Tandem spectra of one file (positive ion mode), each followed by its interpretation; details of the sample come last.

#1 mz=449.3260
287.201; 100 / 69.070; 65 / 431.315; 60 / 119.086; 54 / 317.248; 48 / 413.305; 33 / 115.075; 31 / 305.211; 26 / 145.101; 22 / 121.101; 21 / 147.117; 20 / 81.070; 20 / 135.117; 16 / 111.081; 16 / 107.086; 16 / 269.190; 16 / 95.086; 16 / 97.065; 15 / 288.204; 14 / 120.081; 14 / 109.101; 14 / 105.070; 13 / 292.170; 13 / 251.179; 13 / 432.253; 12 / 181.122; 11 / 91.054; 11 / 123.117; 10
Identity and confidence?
Formula only (level 4): ion C27H45O5+; adduct uncertain. Elutes at 413 s.
Fragment ions: 69.070 C5H9+ | 81.070 C6H9+ | 91.054 C7H7+ | 95.086 C7H11+ | 97.065 C6H9O+ | 105.070 C8H9+ | 107.086 C8H11+ | 109.101 C8H13+ | 111.081 C7H11O+ | 115.075 C6H11O2+ | 119.086 C9H11+ | 121.101 C9H13+ | 123.117 C9H15+ | 135.117 C10H15+ | 145.101 C11H13+ | 147.117 C11H15+ | 181.122 C11H17O2+ | 287.201 C19H27O2+ (C8H18O3 lost) | 305.211 C19H29O3+ (C8H16O2 lost) | 317.248 C21H33O2+ (C6H12O3 lost) | 413.305 C27H41O3+ (2 H2O lost) | 431.315 C27H43O4+ (H2O lost)

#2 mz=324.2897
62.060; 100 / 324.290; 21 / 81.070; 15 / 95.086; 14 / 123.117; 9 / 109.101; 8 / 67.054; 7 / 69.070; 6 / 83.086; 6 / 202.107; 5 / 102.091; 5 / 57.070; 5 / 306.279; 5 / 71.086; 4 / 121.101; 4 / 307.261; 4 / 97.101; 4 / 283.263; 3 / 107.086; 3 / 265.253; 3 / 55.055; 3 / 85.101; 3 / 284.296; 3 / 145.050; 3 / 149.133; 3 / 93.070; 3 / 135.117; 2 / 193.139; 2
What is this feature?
Lipid NAE 18:2 (C20H37NO2, [M+H]+); chains and positions are not fixed. (p = 0.95). Elutes at 417 s.
Fragment ions: 57.070 C4H9+ | 62.060 C2H8NO+ | 67.054 C5H7+ | 69.070 C5H9+ | 71.086 C5H11+ | 81.070 C6H9+ | 83.086 C6H11+ | 95.086 C7H11+ | 102.091 C5H12NO+ | 109.101 C8H13+ | 121.101 C9H13+ | 123.117 C9H15+ | 306.279 C20H36NO+ (H2O lost) | 324.290 C20H38NO2+ (precursor)

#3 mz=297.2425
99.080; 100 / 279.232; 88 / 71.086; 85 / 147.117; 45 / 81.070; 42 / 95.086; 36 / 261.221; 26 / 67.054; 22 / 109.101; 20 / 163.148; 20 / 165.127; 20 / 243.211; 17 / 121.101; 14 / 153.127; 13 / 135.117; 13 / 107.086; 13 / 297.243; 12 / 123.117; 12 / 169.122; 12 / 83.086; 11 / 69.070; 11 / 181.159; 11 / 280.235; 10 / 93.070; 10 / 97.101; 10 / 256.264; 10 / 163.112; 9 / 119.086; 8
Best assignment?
The ion is C18H33O3+. (p = 1.00). Elutes at 419 s.
Fragment ions: 67.054 C5H7+ | 69.070 C5H9+ | 71.086 C5H11+ | 81.070 C6H9+ | 83.086 C6H11+ | 93.070 C7H9+ | 95.086 C7H11+ | 97.101 C7H13+ | 99.080 C6H11O+ (C12H22O2 lost) | 107.086 C8H11+ (C10H22O3 lost) | 109.101 C8H13+ (C10H20O3 lost) | 119.086 C9H11+ (C9H22O3 lost) | 121.101 C9H13+ (C9H20O3 lost) | 123.117 C9H15+ (C9H18O3 lost) | 135.117 C10H15+ (C8H18O3 lost) | 147.117 C11H15+ (C7H18O3 lost) | 153.127 C10H17O+ (C8H16O2 lost) | 163.112 C11H15O+ (C7H18O2 lost) | 163.148 C12H19+ (C6H14O3 lost) | 165.127 C11H17O+ (C7H16O2 lost) | 169.122 C10H17O2+ (C8H16O lost) | 181.159 C12H21O+ (C6H12O2 lost) | 243.211 C18H27+ (3 H2O lost) | 261.221 C18H29O+ (2 H2O lost) | 279.232 C18H31O2+ (H2O lost) | 297.243 C18H33O3+ (precursor)

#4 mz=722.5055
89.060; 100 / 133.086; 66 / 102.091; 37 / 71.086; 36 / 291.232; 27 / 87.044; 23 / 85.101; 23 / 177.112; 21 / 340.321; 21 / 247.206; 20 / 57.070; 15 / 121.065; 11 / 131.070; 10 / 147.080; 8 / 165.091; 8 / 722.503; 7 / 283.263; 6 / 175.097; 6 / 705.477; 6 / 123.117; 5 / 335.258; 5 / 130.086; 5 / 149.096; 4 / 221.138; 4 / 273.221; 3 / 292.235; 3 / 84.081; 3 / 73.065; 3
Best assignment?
The ion is C37H72NO12+. (p = 0.98). Elutes at 420 s.
Fragment ions: 57.070 C4H9+ | 71.086 C5H11+ | 85.101 C6H13+ | 87.044 C4H7O2+ | 89.060 C4H9O2+ | 121.065 C8H9O+ | 123.117 C9H15+ | 131.070 C6H11O3+ | 133.086 C6H13O3+ | 147.080 C10H11O+ | 149.096 C10H13O+ | 165.091 C10H13O2+ | 175.097 C8H15O4+ | 177.112 C8H17O4+ | 221.138 C10H21O5+ | 247.206 C17H27O+ | 283.263 C18H35O2+ | 291.232 C19H31O2+ | 335.258 C21H35O3+ | 340.321 C21H42NO2+ | 705.477 C37H69O12+ (NH3 lost) | 722.503 C37H72NO12+ (precursor)

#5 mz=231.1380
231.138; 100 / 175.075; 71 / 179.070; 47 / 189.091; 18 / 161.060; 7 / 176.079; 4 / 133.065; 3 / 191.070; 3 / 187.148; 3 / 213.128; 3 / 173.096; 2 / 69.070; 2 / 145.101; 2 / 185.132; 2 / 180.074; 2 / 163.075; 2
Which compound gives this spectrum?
The ion is C15H19O2+. (p = 1.00). Elutes at 421 s.
Fragment ions: 133.065 C9H9O+ (C6H10O lost) | 161.060 C10H9O2+ (C5H10 lost) | 175.075 C11H11O2+ (C4H8 lost) | 187.148 C14H19+ (CO2 lost) | 189.091 C12H13O2+ (C3H6 lost) | 231.138 C15H19O2+ (precursor)

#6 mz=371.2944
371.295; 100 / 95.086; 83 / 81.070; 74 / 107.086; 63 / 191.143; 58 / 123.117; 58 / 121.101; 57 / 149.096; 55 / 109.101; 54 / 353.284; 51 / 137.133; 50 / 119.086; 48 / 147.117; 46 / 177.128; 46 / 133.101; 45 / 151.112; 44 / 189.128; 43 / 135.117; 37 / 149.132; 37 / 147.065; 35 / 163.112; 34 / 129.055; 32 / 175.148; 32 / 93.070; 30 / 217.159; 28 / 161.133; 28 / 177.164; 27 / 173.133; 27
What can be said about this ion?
The ion is C25H39O2+. Class: Prenol lipids. (p = 0.99). Elutes at 421 s.
Fragment ions: 81.070 C6H9+ | 93.070 C7H9+ | 95.086 C7H11+ | 107.086 C8H11+ | 109.101 C8H13+ | 119.086 C9H11+ | 121.101 C9H13+ | 123.117 C9H15+ | 133.101 C10H13+ | 135.117 C10H15+ | 137.133 C10H17+ | 147.117 C11H15+ | 149.096 C10H13O+ | 149.132 C11H17+ | 151.112 C10H15O+ | 161.133 C12H17+ | 163.112 C11H15O+ | 173.133 C13H17+ (C12H22O2 lost) | 175.148 C13H19+ (C12H20O2 lost) | 177.128 C12H17O+ (C13H22O lost) | 177.164 C13H21+ (C12H18O2 lost) | 189.128 C13H17O+ (C12H22O lost) | 191.143 C13H19O+ (C12H20O lost) | 217.159 C15H21O+ (C10H18O lost) | 353.284 C25H37O+ (H2O lost) | 371.295 C25H39O2+ (precursor)

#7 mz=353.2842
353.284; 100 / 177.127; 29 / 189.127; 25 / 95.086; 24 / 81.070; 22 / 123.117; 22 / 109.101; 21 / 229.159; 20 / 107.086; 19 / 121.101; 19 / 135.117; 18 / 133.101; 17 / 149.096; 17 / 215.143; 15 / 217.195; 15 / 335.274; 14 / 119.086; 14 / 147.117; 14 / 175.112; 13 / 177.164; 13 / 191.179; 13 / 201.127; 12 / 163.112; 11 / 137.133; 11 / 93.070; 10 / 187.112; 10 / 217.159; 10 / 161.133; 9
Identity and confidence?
Best ion formula, uncertain: C25H37O+. (p = 0.82) Possibly an in-source product of scan 6. Elutes at 422 s.
Fragment ions: 81.070 C6H9+ | 93.070 C7H9+ | 95.086 C7H11+ | 107.086 C8H11+ | 109.101 C8H13+ | 119.086 C9H11+ | 121.101 C9H13+ | 123.117 C9H15+ | 133.101 C10H13+ | 135.117 C10H15+ | 137.133 C10H17+ | 147.117 C11H15+ | 149.096 C10H13O+ | 161.133 C12H17+ (C13H20O lost) | 163.112 C11H15O+ (C14H22 lost) | 175.112 C12H15O+ (C13H22 lost) | 177.127 C12H17O+ (C13H20 lost) | 177.164 C13H21+ (C12H16O lost) | 187.112 C13H15O+ (C12H22 lost) | 189.127 C13H17O+ (C12H20 lost) | 191.179 C14H23+ (C11H14O lost) | 201.127 C14H17O+ (C11H20 lost) | 215.143 C15H19O+ (C10H18 lost) | 217.159 C15H21O+ (C10H16 lost) | 217.195 C16H25+ (C9H12O lost) | 229.159 C16H21O+ (C9H16 lost) | 335.274 C25H35+ (H2O lost) | 353.284 C25H37O+ (precursor)

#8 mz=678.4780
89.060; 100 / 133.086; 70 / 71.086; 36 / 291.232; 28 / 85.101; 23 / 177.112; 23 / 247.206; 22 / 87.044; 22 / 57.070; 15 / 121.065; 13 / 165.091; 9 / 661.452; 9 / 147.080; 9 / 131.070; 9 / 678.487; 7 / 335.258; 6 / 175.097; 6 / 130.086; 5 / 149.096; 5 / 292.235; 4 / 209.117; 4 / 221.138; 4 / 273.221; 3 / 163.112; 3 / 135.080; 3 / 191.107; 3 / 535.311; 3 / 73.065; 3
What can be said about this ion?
The ion is C35H68NO11+. (p = 0.99). Elutes at 423 s.
Fragment ions: 57.070 C4H9+ | 71.086 C5H11+ | 85.101 C6H13+ | 87.044 C4H7O2+ | 89.060 C4H9O2+ | 121.065 C8H9O+ | 131.070 C6H11O3+ | 133.086 C6H13O3+ | 147.080 C10H11O+ | 149.096 C10H13O+ | 165.091 C10H13O2+ | 175.097 C8H15O4+ | 177.112 C8H17O4+ | 247.206 C17H27O+ | 291.232 C19H31O2+ | 335.258 C21H35O3+ | 661.452 C35H65O11+ (NH3 lost) | 678.487 C35H68NO11+ (precursor)

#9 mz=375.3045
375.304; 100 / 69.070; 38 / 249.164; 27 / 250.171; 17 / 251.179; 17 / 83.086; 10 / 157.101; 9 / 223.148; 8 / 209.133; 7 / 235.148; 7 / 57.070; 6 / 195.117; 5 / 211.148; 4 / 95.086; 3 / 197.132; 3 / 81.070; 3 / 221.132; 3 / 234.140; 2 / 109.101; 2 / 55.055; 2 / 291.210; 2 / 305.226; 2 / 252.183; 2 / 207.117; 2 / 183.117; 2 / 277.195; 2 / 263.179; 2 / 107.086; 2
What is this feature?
The ion is C28H39+. (p = 1.00). Elutes at 423 s.
Fragment ions: 55.055 C4H7+ | 57.070 C4H9+ | 69.070 C5H9+ | 81.070 C6H9+ | 83.086 C6H11+ | 95.086 C7H11+ | 107.086 C8H11+ | 109.101 C8H13+ | 157.101 C12H13+ | 183.117 C14H15+ (C14H24 lost) | 195.117 C15H15+ (C13H24 lost) | 197.132 C15H17+ (C13H22 lost) | 207.117 C16H15+ (C12H24 lost) | 209.133 C16H17+ (C12H22 lost) | 211.148 C16H19+ (C12H20 lost) | 221.132 C17H17+ (C11H22 lost) | 223.148 C17H19+ (C11H20 lost) | 235.148 C18H19+ (C10H20 lost) | 249.164 C19H21+ (C9H18 lost) | 250.171 C19H22+• | 251.179 C19H23+ (C9H16 lost) | 263.179 C20H23+ (C8H16 lost) | 277.195 C21H25+ (C7H14 lost) | 291.210 C22H27+ (C6H12 lost) | 305.226 C23H29+ (C5H10 lost) | 375.304 C28H39+ (precursor)

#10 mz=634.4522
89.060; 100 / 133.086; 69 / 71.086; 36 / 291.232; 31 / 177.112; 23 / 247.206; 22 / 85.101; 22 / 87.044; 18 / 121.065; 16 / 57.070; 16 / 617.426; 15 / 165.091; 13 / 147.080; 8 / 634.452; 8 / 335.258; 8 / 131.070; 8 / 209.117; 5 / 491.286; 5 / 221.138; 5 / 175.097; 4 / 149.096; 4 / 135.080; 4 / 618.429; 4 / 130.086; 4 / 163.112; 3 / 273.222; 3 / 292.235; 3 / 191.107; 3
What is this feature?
C33H60O10, seen as [M+NH4]+. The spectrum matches Nonoxynol-9, CCCCCCCCCc1ccc(OCCOCCOCCOCCOCCOCCOCCOCCOCCO)cc1 (MSI level 2). Elutes at 423 s.
Fragment ions: 57.070 C4H9+ | 71.086 C5H11+ | 85.101 C6H13+ | 87.044 C4H7O2+ | 89.060 C4H9O2+ | 121.065 C8H9O+ | 131.070 C6H11O3+ | 133.086 C6H13O3+ | 135.080 C9H11O+ | 147.080 C10H11O+ | 149.096 C10H13O+ | 163.112 C11H15O+ | 165.091 C10H13O2+ | 175.097 C8H15O4+ | 177.112 C8H17O4+ | 191.107 C12H15O2+ | 209.117 C12H17O3+ | 221.138 C10H21O5+ | 247.206 C17H27O+ | 273.222 C19H29O+ | 291.232 C19H31O2+ | 335.258 C21H35O3+ | 491.286 C24H43O10+ (C9H21N lost) | 617.426 C33H61O10+ (NH3 lost) | 634.452 C33H64NO10+ (precursor)

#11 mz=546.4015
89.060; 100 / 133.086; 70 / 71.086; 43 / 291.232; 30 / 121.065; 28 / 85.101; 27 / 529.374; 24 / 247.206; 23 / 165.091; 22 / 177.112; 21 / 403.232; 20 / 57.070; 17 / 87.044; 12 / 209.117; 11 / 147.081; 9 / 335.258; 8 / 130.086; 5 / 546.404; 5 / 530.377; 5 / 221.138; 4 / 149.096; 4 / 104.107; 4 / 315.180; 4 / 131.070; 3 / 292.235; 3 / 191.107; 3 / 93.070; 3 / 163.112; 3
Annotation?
The ion is C29H56NO8+. (p = 1.00). Elutes at 423 s.
Fragment ions: 57.070 C4H9+ | 71.086 C5H11+ | 85.101 C6H13+ | 87.044 C4H7O2+ | 121.065 C8H9O+ | 147.081 C10H11O+ | 165.091 C10H13O2+ | 209.117 C12H17O3+ | 247.206 C17H27O+ | 291.232 C19H31O2+ | 403.232 C20H35O8+ (C9H21N lost) | 529.374 C29H53O8+ (NH3 lost) | 546.404 C29H56NO8+ (precursor)

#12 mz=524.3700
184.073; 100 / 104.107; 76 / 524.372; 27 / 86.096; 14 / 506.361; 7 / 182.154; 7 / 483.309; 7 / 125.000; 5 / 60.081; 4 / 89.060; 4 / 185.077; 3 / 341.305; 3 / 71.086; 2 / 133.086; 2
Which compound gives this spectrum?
LPC 18:0, C26H54NO7P, [M+H]+; lysophosphatidylcholine by its class-specific fragments. Elutes at 425 s.
Fragment ions: 60.081 C3H10N+ | 86.096 C5H12N+ | 104.107 C5H14NO+ | 125.000 C2H6O4P+ | 182.154 C11H20NO+ | 184.073 C5H15NO4P+ | 506.361 C26H53NO6P+ (H2O lost) | 524.372 C26H55NO7P+ (precursor)

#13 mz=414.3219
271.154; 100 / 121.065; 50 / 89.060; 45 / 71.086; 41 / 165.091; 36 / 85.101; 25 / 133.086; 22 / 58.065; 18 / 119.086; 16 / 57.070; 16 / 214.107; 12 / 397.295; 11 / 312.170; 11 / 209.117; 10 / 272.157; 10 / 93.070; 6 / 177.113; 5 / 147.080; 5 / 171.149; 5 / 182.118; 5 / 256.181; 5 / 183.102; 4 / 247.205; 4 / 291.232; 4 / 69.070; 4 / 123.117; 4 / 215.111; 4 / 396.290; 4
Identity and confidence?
C23H44NO5+; most likely C23H40O5 as [M+NH4]+. No structure assigned. (p = 0.97). Elutes at 426 s.
Ranked candidates for C23H40O5 [M+NH4]+: CCCCCCC(C)(C)c1ccc(OCCOCCOCCOCCO)cc1 (11%) | something else (89%)
Fragment ions: 57.070 C4H9+ | 69.070 C5H9+ | 71.086 C5H11+ | 85.101 C6H13+ | 93.070 C7H9+ | 119.086 C9H11+ | 121.065 C8H9O+ | 147.080 C10H11O+ | 165.091 C10H13O2+ | 182.118 C10H16NO2+ | 183.102 C10H15O3+ | 209.117 C12H17O3+ | 214.107 C10H16NO4+ | 271.154 C14H23O5+ (C9H21N lost) | 397.295 C23H41O5+ (NH3 lost)

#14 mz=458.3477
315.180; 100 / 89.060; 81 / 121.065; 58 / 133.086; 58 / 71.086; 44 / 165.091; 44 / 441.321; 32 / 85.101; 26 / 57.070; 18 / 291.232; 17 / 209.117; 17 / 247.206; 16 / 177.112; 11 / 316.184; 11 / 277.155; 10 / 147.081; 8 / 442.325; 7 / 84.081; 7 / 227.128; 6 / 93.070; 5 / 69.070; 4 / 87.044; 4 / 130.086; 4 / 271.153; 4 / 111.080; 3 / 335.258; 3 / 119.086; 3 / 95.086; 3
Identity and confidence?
The ion is C25H48NO6+. (p = 1.00). Elutes at 426 s.
Fragment ions: 57.070 C4H9+ | 69.070 C5H9+ | 71.086 C5H11+ | 85.101 C6H13+ | 93.070 C7H9+ | 121.065 C8H9O+ | 147.081 C10H11O+ | 165.091 C10H13O2+ | 209.117 C12H17O3+ | 227.128 C12H19O4+ | 247.206 C17H27O+ | 315.180 C16H27O6+ (C9H21N lost) | 441.321 C25H45O6+ (NH3 lost)

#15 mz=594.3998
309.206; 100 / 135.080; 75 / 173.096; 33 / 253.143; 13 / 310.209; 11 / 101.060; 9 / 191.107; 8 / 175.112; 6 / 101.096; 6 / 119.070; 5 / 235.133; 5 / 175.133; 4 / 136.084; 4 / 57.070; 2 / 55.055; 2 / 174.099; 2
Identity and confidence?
C33H56NO8+; most likely C33H52O8 as [M+NH4]+. No structure assigned. (p = 0.99). Elutes at 427 s.
Ranked candidates for C33H52O8 [M+NH4]+: CCCCOCCOCC(O)COc1ccc(C(C)(C)c2ccc(OCC(O)COCCOCCCC)cc2)cc1 (in silico) (21%) | something else (79%)
Fragment ions: 101.060 C5H9O2+ | 101.096 C6H13O+ | 119.070 C5H11O3+ | 135.080 C9H11O+ | 173.096 C12H13O+ | 175.112 C12H15O+ | 175.133 C9H19O3+ | 191.107 C12H15O2+ | 235.133 C14H19O3+ | 253.143 C14H21O4+ | 309.206 C18H29O4+

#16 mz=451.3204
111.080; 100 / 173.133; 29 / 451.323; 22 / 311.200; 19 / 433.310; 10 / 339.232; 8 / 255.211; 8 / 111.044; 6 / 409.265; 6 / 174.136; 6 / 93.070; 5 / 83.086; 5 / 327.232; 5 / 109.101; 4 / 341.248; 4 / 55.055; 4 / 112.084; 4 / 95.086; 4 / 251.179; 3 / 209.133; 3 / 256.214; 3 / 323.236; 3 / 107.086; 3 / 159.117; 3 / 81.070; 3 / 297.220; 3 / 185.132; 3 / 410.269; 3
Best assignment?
The ion is C30H43O3+. (p = 0.99). Elutes at 429 s.
Fragment ions: 83.086 C6H11+ | 93.070 C7H9+ | 109.101 C8H13+ | 111.044 C6H7O2+ | 111.080 C7H11O+ | 173.133 C13H17+ | 255.211 C19H27+ (C11H16O3 lost) | 311.200 C21H27O2+ (C9H16O lost) | 327.232 C22H31O2+ (C8H12O lost) | 339.232 C23H31O2+ (C7H12O lost) | 341.248 C23H33O2+ (C7H10O lost) | 433.310 C30H41O2+ (H2O lost) | 451.323 C30H43O3+ (precursor)

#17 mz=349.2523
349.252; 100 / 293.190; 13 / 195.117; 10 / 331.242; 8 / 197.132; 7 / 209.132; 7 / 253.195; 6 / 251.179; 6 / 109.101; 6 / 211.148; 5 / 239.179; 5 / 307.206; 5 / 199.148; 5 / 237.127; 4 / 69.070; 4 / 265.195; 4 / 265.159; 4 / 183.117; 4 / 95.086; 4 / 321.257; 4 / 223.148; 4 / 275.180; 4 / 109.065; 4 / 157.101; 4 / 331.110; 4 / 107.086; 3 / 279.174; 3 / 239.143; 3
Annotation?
Best ion formula, uncertain: C25H33O+. (p = 0.81). Elutes at 430 s.
Fragment ions: 69.070 C5H9+ | 95.086 C7H11+ | 107.086 C8H11+ | 109.065 C7H9O+ | 109.101 C8H13+ | 157.101 C12H13+ (C13H20O lost) | 183.117 C14H15+ (C11H18O lost) | 195.117 C15H15+ (C10H18O lost) | 197.132 C15H17+ (C10H16O lost) | 199.148 C15H19+ (C10H14O lost) | 209.132 C16H17+ (C9H16O lost) | 211.148 C16H19+ (C9H14O lost) | 223.148 C17H19+ (C8H14O lost) | 237.127 C17H17O+ (C8H16 lost) | 239.143 C17H19O+ (C8H14 lost) | 239.179 C18H23+ (C7H10O lost) | 251.179 C19H23+ (C6H10O lost) | 253.195 C19H25+ (C6H8O lost) | 265.159 C19H21O+ (C6H12 lost) | 265.195 C20H25+ (C5H8O lost) | 275.180 C21H23+ (C4H10O lost) | 279.174 C20H23O+ (C5H10 lost) | 293.190 C21H25O+ (C4H8 lost) | 307.206 C22H27O+ (C3H6 lost) | 321.257 C24H33+ (CO lost) | 331.242 C25H31+ (H2O lost) | 349.252 C25H33O+ (precursor)

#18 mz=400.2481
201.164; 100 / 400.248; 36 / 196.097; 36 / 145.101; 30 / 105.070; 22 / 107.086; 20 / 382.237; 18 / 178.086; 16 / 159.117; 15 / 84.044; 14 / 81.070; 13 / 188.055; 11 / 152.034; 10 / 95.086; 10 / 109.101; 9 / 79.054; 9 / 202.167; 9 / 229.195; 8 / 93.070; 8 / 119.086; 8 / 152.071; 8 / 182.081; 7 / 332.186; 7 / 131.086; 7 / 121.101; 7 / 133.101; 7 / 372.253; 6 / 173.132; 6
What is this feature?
[M+H]+ of C24H33NO4. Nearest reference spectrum Altersetin, CC=CC=CC1C=CC2CC(C)CCC2C1(C)C(O)=C1C(=O)C(C(C)O)N=C1O; the fit is partial, so an isomer is as likely. Alternative with the same formula: CC=CC=CC1C=CC2CC(C)CCC2C1(C)C(=O)c1c(O)[nH]c(C(C)O)c1O. Elutes at 433 s.
Fragment ions: 79.054 C6H7+ | 81.070 C6H9+ | 84.044 C4H6NO+ | 93.070 C7H9+ | 95.086 C7H11+ | 105.070 C8H9+ | 107.086 C8H11+ | 109.101 C8H13+ | 119.086 C9H11+ | 121.101 C9H13+ | 131.086 C10H11+ | 133.101 C10H13+ | 145.101 C11H13+ | 152.034 C7H6NO3+ | 152.071 C8H10NO2+ | 159.117 C12H15+ | 173.132 C13H17+ | 178.086 C10H12NO2+ | 182.081 C9H12NO3+ | 196.097 C10H14NO3+ | 201.164 C15H21+ (C9H13NO4 lost) | 332.186 C19H26NO4+ (C5H8 lost) | 382.237 C24H32NO3+ (H2O lost) | 400.248 C24H34NO4+ (precursor)

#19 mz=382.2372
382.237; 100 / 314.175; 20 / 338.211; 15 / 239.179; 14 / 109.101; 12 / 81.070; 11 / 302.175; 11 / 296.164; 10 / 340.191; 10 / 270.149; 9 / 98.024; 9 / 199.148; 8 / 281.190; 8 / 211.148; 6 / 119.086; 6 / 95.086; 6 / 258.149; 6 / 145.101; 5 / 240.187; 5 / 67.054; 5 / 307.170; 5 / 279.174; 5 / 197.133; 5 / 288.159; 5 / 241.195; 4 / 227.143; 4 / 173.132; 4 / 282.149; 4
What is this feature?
The ion is C24H32NO3+. (p = 1.00). Elutes at 434 s.
Fragment ions: 67.054 C5H7+ | 81.070 C6H9+ | 95.086 C7H11+ | 98.024 C4H4NO2+ | 109.101 C8H13+ | 119.086 C9H11+ | 145.101 C11H13+ | 173.132 C13H17+ | 197.133 C15H17+ (C9H15NO3 lost) | 199.148 C15H19+ (C9H13NO3 lost) | 211.148 C16H19+ (C8H13NO3 lost) | 227.143 C16H19O+ (C8H13NO2 lost) | 239.179 C18H23+ (C6H9NO3 lost) | 240.187 C18H24+• | 241.195 C18H25+ (C6H7NO3 lost) | 258.149 C16H20NO2+ (C8H12O lost) | 270.149 C17H20NO2+ (C7H12O lost) | 279.174 C20H23O+ (C4H9NO2 lost) | 281.190 C20H25O+ (C4H7NO2 lost) | 282.149 C18H20NO2+ (C6H12O lost) | 288.159 C17H22NO3+ (C7H10 lost) | 296.164 C19H22NO2+ (C5H10O lost) | 302.175 C18H24NO3+ (C6H8 lost) | 307.170 C21H23O2+ (C3H9NO lost) | 314.175 C19H24NO3+ (C5H8 lost) | 338.211 C22H28NO2+ (C2H4O lost) | 340.191 C21H26NO3+ (C3H6 lost) | 382.237 C24H32NO3+ (precursor)

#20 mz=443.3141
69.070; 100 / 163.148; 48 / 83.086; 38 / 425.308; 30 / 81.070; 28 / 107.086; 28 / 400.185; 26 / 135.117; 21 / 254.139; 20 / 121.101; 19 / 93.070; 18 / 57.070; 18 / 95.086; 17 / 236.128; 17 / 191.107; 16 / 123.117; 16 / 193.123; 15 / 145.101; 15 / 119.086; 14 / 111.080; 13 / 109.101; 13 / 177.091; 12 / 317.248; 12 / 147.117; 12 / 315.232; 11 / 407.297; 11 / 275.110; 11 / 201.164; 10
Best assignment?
The ion is C28H43O4+. (p = 1.00). Elutes at 434 s.
Fragment ions: 57.070 C4H9+ | 69.070 C5H9+ | 81.070 C6H9+ | 83.086 C6H11+ | 93.070 C7H9+ | 95.086 C7H11+ | 107.086 C8H11+ | 109.101 C8H13+ | 111.080 C7H11O+ | 119.086 C9H11+ | 121.101 C9H13+ | 123.117 C9H15+ | 135.117 C10H15+ | 145.101 C11H13+ | 147.117 C11H15+ | 163.148 C12H19+ | 177.091 C11H13O2+ | 191.107 C12H15O2+ | 193.123 C12H17O2+ | 201.164 C15H21+ | 315.232 C21H31O2+ (C7H12O2 lost) | 317.248 C21H33O2+ (C7H10O2 lost)

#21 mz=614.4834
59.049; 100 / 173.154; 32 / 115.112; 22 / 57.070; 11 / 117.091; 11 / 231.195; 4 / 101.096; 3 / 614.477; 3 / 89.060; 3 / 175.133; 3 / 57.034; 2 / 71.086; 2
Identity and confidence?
C31H68NO10+; most likely C31H64O10 as [M+NH4]+. No structure assigned. (p = 0.95). Elutes at 435 s.
Ranked candidates for C31H64O10 [M+NH4]+: CCCCOCC(C)OCC(C)OCC(C)OCC(C)OCC(C)OCC(C)OCC(C)OCC(C)OCC(C)O (46%) | CCCCOC(C)COC(C)COC(C)COC(C)COC(C)COC(C)COC(C)COC(C)COC(C)CO (9%) | something else (45%)
Fragment ions: 57.070 C4H9+ | 59.049 C3H7O+ | 115.112 C7H15O+ | 117.091 C6H13O2+ | 173.154 C10H21O2+ | 231.195 C13H27O3+ | 614.477 C31H68NO10+ (precursor)

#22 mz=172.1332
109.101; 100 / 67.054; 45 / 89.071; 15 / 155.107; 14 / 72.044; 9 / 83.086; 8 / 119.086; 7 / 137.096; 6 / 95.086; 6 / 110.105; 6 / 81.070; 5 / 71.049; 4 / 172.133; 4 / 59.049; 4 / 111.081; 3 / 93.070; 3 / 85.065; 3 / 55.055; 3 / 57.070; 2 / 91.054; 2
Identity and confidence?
C9H18NO2+; most likely C9H14O2 as [M+NH4]+. No structure assigned. (p = 0.93). Elutes at 436 s.
Fragment ions: 67.054 C5H7+ (C4H11NO2 lost) | 81.070 C6H9+ (C3H9NO2 lost) | 83.086 C6H11+ (C3H7NO2 lost) | 95.086 C7H11+ (C2H7NO2 lost) | 109.101 C8H13+ (CH5NO2 lost) | 119.086 C9H11+ (2 H2O + NH3 lost) | 137.096 C9H13O+ (H2O + NH3 lost) | 155.107 C9H15O2+ (NH3 lost) | 172.133 C9H18NO2+ (precursor)

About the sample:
Source: Alternaria
Instrument: Q Exactive
Study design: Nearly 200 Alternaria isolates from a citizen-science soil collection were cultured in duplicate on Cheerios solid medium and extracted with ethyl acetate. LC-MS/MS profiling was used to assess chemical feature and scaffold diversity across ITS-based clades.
Extract: ethyl acetate
Time: 3 weeks
Material: fungal culture extract
Method: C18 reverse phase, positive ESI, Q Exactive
Title: Chemical and Genetic Fungal Diversity
